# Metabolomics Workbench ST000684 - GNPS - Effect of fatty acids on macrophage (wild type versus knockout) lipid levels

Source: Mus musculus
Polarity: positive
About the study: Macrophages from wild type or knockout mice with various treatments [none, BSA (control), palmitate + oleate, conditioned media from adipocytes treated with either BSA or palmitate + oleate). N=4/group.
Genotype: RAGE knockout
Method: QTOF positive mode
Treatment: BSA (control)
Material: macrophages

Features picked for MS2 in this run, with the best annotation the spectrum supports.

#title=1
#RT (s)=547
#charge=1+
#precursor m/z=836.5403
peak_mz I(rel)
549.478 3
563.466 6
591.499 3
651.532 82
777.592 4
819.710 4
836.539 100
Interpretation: [M+H]+ of PS 40:6, C46H78NO10P (rule-based lipid annotation).
Fragment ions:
- 563.466: C35H63O5+
- 836.539: C46H79NO10P+ (precursor)

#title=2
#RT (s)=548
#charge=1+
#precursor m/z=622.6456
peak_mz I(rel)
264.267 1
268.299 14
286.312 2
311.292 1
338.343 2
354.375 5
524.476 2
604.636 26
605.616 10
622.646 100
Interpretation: Ion C41H84NO2+, likely [M+H]+ of C41H83NO2; structure open. Class: Fatty Acyls.
Fragment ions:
- 264.267: C18H34N+
- 268.299: C18H38N+
- 286.312: C18H40NO+
- 311.292: C20H39O2+
- 338.343: C22H44NO+
- 604.636: C41H82NO+ (H2O lost)
- 622.646: C41H84NO2+ (precursor)
Chance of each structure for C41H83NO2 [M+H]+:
- 0.19 CCCCCCCCCCCCCCCCCCCCCCC(=O)NC(C)C(O)CCCCCCCCCCCCCCC (in silico)
- 0.81 other

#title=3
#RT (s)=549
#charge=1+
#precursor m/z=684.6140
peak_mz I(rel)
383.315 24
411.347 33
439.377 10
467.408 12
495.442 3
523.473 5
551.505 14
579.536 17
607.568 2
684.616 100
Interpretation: Ion formula C41H82NO6+; adduct and structure open. Class: Glycerolipids.
Fragment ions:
- 383.315: C23H43O4+
- 411.347: C25H47O4+
- 439.377: C27H51O4+
- 467.408: C29H55O4+
- 495.442: C31H59O4+ (C10H23NO2 lost)
- 523.473: C33H63O4+ (C8H19NO2 lost)
- 579.536: C37H71O4+ (C4H11NO2 lost)
- 607.568: C39H75O4+ (C2H7NO2 lost)
- 684.616: C41H82NO6+ (precursor)
